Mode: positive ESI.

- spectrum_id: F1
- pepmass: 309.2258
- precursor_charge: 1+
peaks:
115.0755 <4> = C6H11O2+ (C9H22O4 lost)
117.0905 <100> = C6H13O2+ (C9H20O4 lost)
175.1323 <20> = C9H19O3+ (C6H14O3 lost)
215.8381 <3>
227.0577 <4>
245.0684 <28>
263.0787 <17>
309.2278 <11> = C15H33O6+ precursor
$$$$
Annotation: C15H33O6+; most likely C15H32O6 as [M+H]+. No structure assigned. Likely class: Organooxygen compounds. Confidence 0.95. RT 5.3 min.
Structure candidates for C15H32O6 [M+H]+, most likely first: 19% PPG (5), CC(O)COC(C)COC(C)COC(C)COC(C)CO; 10% OCCCOCCCOCCCOCCCOCCCO; 8% CC(O)COCC(C)OC(C)COCC(C)OC(C)CO; 5% CC(O)COC(C)COCC(C)OCC(C)OCC(C)O; 3% CC(O)COCC(C)OCC(C)OCC(C)OCC(C)O (in silico); 55% none of these

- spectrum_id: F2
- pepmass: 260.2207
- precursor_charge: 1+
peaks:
88.0754 <100> = C4H10NO+ (C10H20O2 lost)
106.0857 <17> = C4H12NO2+ (C10H18O lost)
192.1376 <6>
199.1682 <63> = C12H23O2+ (C2H7NO lost)
243.1575 <3>
260.2202 <38> = C14H30NO3+ precursor
$$$$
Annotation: C14H30NO3+; most likely C14H29NO3 as [M+H]+. No structure assigned. Likely class: Fatty Acyls. Confidence 0.99. RT 7.8 min.
Structure candidates for C14H29NO3 [M+H]+, most likely first: 30% N,N-bis(2-hydroxyethyl)decanamide, CCCCCCCCCC(=O)N(CCO)CCO; 9% 2-(2-hydroxyethylamino)ethyl decanoate, CCCCCCCCCC(=O)OCCNCCO; 61% none of these

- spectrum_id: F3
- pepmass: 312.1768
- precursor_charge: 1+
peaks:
84.9596 <4>
87.0802 <2>
89.0594 <12> = C4H9O2+
110.0573 <8> = C4H9NNaO+
133.0855 <9> = C6H13O3+ (C8H14NNaO2 lost)
191.9139 <3>
209.9234 <3>
213.1278 <2>
219.9078 <4>
225.1090 <71> = C10H18NaO4+ (C4H9NO lost)
237.9188 <4>
239.1481 <10>
247.9033 <17>
252.8334 <2>
265.9136 <14>
275.2900 <2>
295.2097 <3>
312.1768 <100> = C14H27NNaO5+ precursor
$$$$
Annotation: C14H27NNaO5+; most likely C14H27NO5 as [M+Na]+. No structure assigned. Another ion of the same compound would help confirm this. Confidence 0.93. RT 5.2 min.

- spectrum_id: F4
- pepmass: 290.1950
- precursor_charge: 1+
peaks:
88.0754 <100> = C4H10NO+
97.1008 <4> = C7H13+ (C7H15NO5 lost)
106.0858 <14> = C4H12NO2+ (C10H16O3 lost)
125.0957 <6> = C8H13O+ (C6H15NO4 lost)
229.1428 <38> = C12H21O4+ (C2H7NO lost)
290.1946 <44> = C14H28NO5+ precursor
$$$$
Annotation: C14H28NO5+; most likely C14H27NO5 as [M+H]+. No structure assigned. Confidence 0.97. RT 5.2 min.
Structure candidates for C14H27NO5 [M+H]+, most likely first: 11% O=C(O)CCCCCCCCC(=O)OCCNCCO (in silico); 89% none of these

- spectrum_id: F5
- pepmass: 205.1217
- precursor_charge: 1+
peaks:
145.1006 <11> = C11H13+ (C2H4O2 lost)
147.0799 <77> = C10H11O+ (C3H6O lost)
159.1164 <4>
187.1111 <100> = C13H15O+ (H2O lost)
205.1216 <27> = C13H17O2+ precursor
$$$$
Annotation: The ion is C13H17O2+. Confidence 1.00. RT 8.5 min.

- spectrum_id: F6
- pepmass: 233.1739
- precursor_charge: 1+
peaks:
81.0696 <62> = C6H9+ (C6H16O4 lost)
97.0647 <14> = C6H9O+ (C6H16O3 lost)
99.0801 <67> = C6H11O+ (C6H14O3 lost)
115.0747 <100> = C6H11O2+ (C6H14O2 lost)
148.1113 <32>
157.1216 <79> = C9H17O2+ (C3H8O2 lost)
174.1269 <30>
176.0641 <16>
219.1173 <13>
$$$$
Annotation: The ion is C12H25O4+. Confidence 0.91. RT 6.2 min.

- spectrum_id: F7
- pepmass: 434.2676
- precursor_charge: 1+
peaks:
277.1449 <41> = C19H19NO+•
304.1686 <7> = C21H22NO+ (C7H14O2 lost)
309.1335 <4>
318.1846 <3> = C22H24NO+ (C6H12O2 lost)
319.1915 <26> = C22H25NO+•
344.2368 <2> = C25H30N+ (C3H6O3 lost)
346.2150 <21> = C24H28NO+ (C4H8O2 lost)
351.1823 <8> = C22H25NO3+•
360.2310 <3> = C25H30NO+ (C3H6O2 lost)
361.2388 <13> = C25H31NO+•
434.2672 <100> = C28H36NO3+ precursor
$$$$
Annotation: Best ion formula, uncertain: C28H36NO3+. Confidence 0.88. RT 8.6 min.

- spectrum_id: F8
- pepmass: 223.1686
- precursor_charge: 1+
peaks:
81.0695 <9> = C6H9+ (C8H14O2 lost)
85.0647 <3>
91.0541 <3>
93.0697 <7> = C7H9+ (C7H14O2 lost)
95.0852 <23> = C7H11+ (C7H12O2 lost)
97.0648 <5> = C6H9O+ (C8H14O lost)
99.0437 <35> = C5H7O2+ (C9H16 lost)
99.0801 <6> = C6H11O+ (C8H12O lost)
105.0694 <16> = C8H9+ (C6H14O2 lost)
107.0850 <20> = C8H11+ (C6H12O2 lost)
109.0644 <6> = C7H9O+ (C7H14O lost)
109.1009 <5> = C8H13+ (C6H10O2 lost)
112.9661 <5>
119.0852 <15> = C9H11+ (C5H12O2 lost)
121.1009 <15> = C9H13+ (C5H10O2 lost)
123.0794 <4> = C8H11O+ (C6H12O lost)
123.1163 <16> = C9H15+ (C5H8O2 lost)
125.0955 <4> = C8H13O+ (C6H10O lost)
131.0851 <7>
133.1009 <5> = C10H13+ (C4H10O2 lost)
135.0801 <6> = C9H11O+ (C5H12O lost)
135.1159 <7> = C10H15+ (C4H8O2 lost)
137.1314 <7> = C10H17+ (C4H6O2 lost)
140.9609 <4>
145.1007 <100> = C11H13+ (C3H10O2 lost)
147.1164 <53> = C11H15+ (C3H8O2 lost)
149.0232 <3>
149.0956 <13> = C10H13O+ (C4H10O lost)
159.1161 <6> = C12H15+ (C2H8O2 lost)
161.1318 <18> = C12H17+ (C2H6O2 lost)
163.1474 <13> = C12H19+ (C2H4O2 lost)
165.1270 <23> = C11H17O+ (C3H6O lost)
177.1631 <6> = C13H21+ (CH2O2 lost)
187.1475 <70> = C14H19+ (2 H2O lost)
205.1577 <54> = C14H21O+ (H2O lost)
223.1685 <48> = C14H23O2+ precursor
$$$$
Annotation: C14H23O2+; most likely C14H22O2 as [M+H]+. No structure assigned. Confidence 0.73. RT 8.5 min.

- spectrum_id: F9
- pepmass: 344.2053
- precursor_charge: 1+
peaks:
88.0754 <6>
99.0800 <41> = C6H11O+
137.0956 <5> = C9H13O+
165.0904 <100> = C10H13O2+ (C7H17NO4 lost)
169.0490 <4> = C8H9O4+ (C9H21NO2 lost)
179.1054 <8> = C11H15O2+ (C6H15NO4 lost)
193.0848 <6>
207.1007 <21>
211.0954 <40> = C11H15O4+ (C6H15NO2 lost)
225.1115 <27> = C12H17O4+ (C5H13NO2 lost)
253.1057 <8>
309.1682 <20> = C17H25O5+ (H2O + NH3 lost)
327.1793 <12> = C17H27O6+ (NH3 lost)
$$$$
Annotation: The ion is C17H30NO6+. Confidence 0.99. RT 7.7 min.

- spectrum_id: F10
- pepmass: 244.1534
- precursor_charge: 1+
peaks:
89.0594 <31> = C4H9O2+ (C8H13NO2 lost)
91.0539 <3>
93.0695 <15> = C7H9+ (C5H13NO4 lost)
95.0488 <3>
121.0643 <100> = C8H9O+ (C4H13NO3 lost)
133.0854 <13> = C6H13O3+ (C6H9NO lost)
139.0748 <8> = C8H11O2+ (C4H11NO2 lost)
147.0797 <4>
165.0904 <47> = C10H13O2+ (C2H9NO2 lost)
227.1270 <34> = C12H19O4+ (NH3 lost)
$$$$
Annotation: The ion is C12H22NO4+. Likely class: Phenol ethers. Confidence 0.99. RT 5.8 min.

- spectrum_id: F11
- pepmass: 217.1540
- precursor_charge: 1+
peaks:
79.0541 <4> = C6H7+ (C4H14N2O3 lost)
80.9476 <25>
81.0692 <3> = C6H9+ (C4H12N2O3 lost)
83.0490 <6> = C5H7O+ (C5H14N2O2 lost)
85.0395 <51> = C3H5N2O+ (C7H16O2 lost)
87.0551 <24> = C3H7N2O+ (C7H14O2 lost)
90.9763 <4>
99.0801 <18> = C6H11O+ (C4H10N2O2 lost)
103.0498 <5> = C3H7N2O2+ (C7H14O lost)
107.0852 <10> = C8H11+ (C2H10N2O3 lost)
112.0386 <3> = C5H6NO2+ (C5H15NO lost)
114.1273 <37> = C7H16N+ (C3H5NO3 lost)
117.0652 <4> = C4H9N2O2+ (C6H12O lost)
124.1115 <4> = C8H14N+ (C2H7NO3 lost)
125.0956 <13> = C8H13O+ (C2H8N2O2 lost)
142.1221 <68> = C8H16NO+ (C2H5NO2 lost)
155.0699 <5>
157.1217 <17> = C9H17O2+ (CH4N2O lost)
168.1015 <12> = C9H14NO2+ (CH7NO lost)
173.0805 <5>
180.2050 <3>
185.1277 <6> = C9H17N2O2+ (CH4O lost)
217.1530 <100> = C10H21N2O3+ precursor
$$$$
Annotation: Best ion formula, uncertain: C10H21N2O3+. Confidence 0.79. RT 4.8 min.

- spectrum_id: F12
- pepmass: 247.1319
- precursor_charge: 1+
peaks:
168.0929 <4>
169.1005 <57> = C13H13+ (C2H6O3 lost)
171.0798 <12> = C12H11O+ (C3H8O2 lost)
183.1161 <28> = C14H15+ (CH2O2 + H2O lost)
187.1109 <12> = C13H15O+ (C2H4O2 lost)
193.1002 <5> = C15H13+ (3 H2O lost)
196.0874 <4>
211.1109 <100> = C15H15O+ (2 H2O lost)
229.1214 <26> = C15H17O2+ (H2O lost)
247.1319 <80> = C15H19O3+ precursor
$$$$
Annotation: The ion is C15H19O3+. Confidence 1.00. RT 8.5 min.

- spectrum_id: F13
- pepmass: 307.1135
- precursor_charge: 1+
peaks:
153.0516 <85> = C6H10NaO3+ (C8H10O3 lost)
177.0513 <17> = C8H10NaO3+ (C6H10O3 lost)
289.1025 <14> = C14H18NaO5+ (H2O lost)
307.1137 <100> = C14H20NaO6+ precursor
$$$$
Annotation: The ion is C14H20NaO6+. Confidence 0.95. RT 6.8 min.

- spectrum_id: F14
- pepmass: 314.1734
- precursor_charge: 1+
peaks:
105.0331 <16> = C7H5O+
105.0694 <100> = C8H9+
120.0802 <4> = C8H10N+ (C11H14O3 lost)
193.0994 <7> = C15H13+ (C4H11NO3 lost)
237.0899 <4> = C16H13O2+ (C3H11NO lost)
268.1689 <18> = C18H22NO+ (CH2O2 lost)
314.1718 <45> = C19H24NO3+ precursor
$$$$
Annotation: Precursor ion composition C19H24NO3+; no structure assigned. RT 4.6 min.

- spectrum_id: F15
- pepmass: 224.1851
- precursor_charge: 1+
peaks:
83.0853 <5> = C6H11+ (C4H15NO4 lost)
89.0595 <100> = C4H9O2+ (C6H17NO2 lost)
90.9474 <3>
101.0958 <15> = C6H13O+ (C4H13NO3 lost)
107.0701 <6> = C4H11O3+ (C6H15NO lost)
113.9633 <23>
131.9737 <7>
133.0854 <34>
141.9580 <24>
145.1219 <16> = C8H17O2+ (C2H9NO2 lost)
151.0960 <37> = C6H15O4+ (C4H11N lost)
155.9741 <13>
159.9683 <26>
177.9556 <8>
200.9718 <11>
207.1584 <42> = C10H23O4+ (NH3 lost)
$$$$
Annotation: Triethylene glycol monobutyl ether, CCCCOCCOCCOCCO; C10H22O4, [M+NH4]+. No standard was run. Likely class: Organooxygen compounds. Confidence 0.99. RT 5.2 min.
Structure candidates for C10H22O4 [M+NH4]+, most likely first: 99% Triethylene glycol monobutyl ether, CCCCOCCOCCOCCO; 1% none of these

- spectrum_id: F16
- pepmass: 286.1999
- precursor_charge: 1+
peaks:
95.0487 <9> = C6H7O+ (C9H21NO3 lost)
107.0487 <31> = C7H7O+ (C8H21NO3 lost)
117.0904 <47> = C6H13O2+ (C9H15NO2 lost)
135.0798 <100> = C9H11O+ (C6H17NO3 lost)
175.1323 <8> = C9H19O3+ (C6H9NO lost)
193.1212 <12> = C12H17O2+ (C3H11NO2 lost)
251.1625 <8> = C15H23O3+ (H2O + NH3 lost)
269.1728 <15> = C15H25O4+ (NH3 lost)
$$$$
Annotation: The ion is C15H28NO4+. Likely class: Phenol ethers. Confidence 1.00. RT 8.3 min.

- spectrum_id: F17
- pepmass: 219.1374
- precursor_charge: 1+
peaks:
121.0641 <5> = C8H9O+ (C6H10O lost)
135.0434 <4> = C8H7O2+ (C6H12 lost)
149.0592 <4>
149.0956 <5> = C10H13O+ (C4H6O lost)
163.0748 <16> = C10H11O2+ (C4H8 lost)
164.0825 <24> = C10H12O2+•
177.0902 <100> = C11H13O2+ (C3H6 lost)
191.1054 <7> = C12H15O2+ (C2H4 lost)
203.1426 <7>
219.1375 <55> = C14H19O2+ precursor
$$$$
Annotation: The ion is C14H19O2+. Confidence 0.99. RT 6.8 min.
Structure candidates for C14H18O2 [M+H]+, most likely first: 8% 2,2,7,7-tetramethyl-3,6-dihydrofuro[3,2-g][1]benzofuran, CC1(C)Cc2ccc3c(c2O1)OC(C)(C)C3; 5% 3,8-dimethyl-2,3,4,7,8,9-hexahydropyrano[2,3-g]chromene, CC1COc2cc3c(cc2C1)OCC(C)C3; 4% 2,2-dimethyl-7-(2-methylprop-2-enoxy)-3H-1-benzofuran, C=C(C)COc1cccc2c1OC(C)(C)C2; 83% none of these

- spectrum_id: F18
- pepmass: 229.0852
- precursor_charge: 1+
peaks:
91.0539 <70> = C7H7+ (C7H6O3 lost)
151.0384 <44> = C8H7O3+ (C6H6 lost)
170.1084 <5>
185.1315 <3>
211.0745 <100> = C14H11O2+ (H2O lost)
229.0857 <9> = C14H13O3+ precursor
$$$$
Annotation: C14H13O3+; most likely C14H12O3 as [M+H]+. No structure assigned. Likely class: Benzene and substituted derivatives. Confidence 0.96. RT 8.4 min.
Structure candidates for C14H12O3 [M+H]+, most likely first: 38% 5-benzyl-2-hydroxybenzoic acid, O=C(O)c1cc(Cc2ccccc2)ccc1O; 62% none of these

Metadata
Acquired on: Q Exactive
Run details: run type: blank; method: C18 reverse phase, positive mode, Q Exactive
Study: Soil DOM
MassIVE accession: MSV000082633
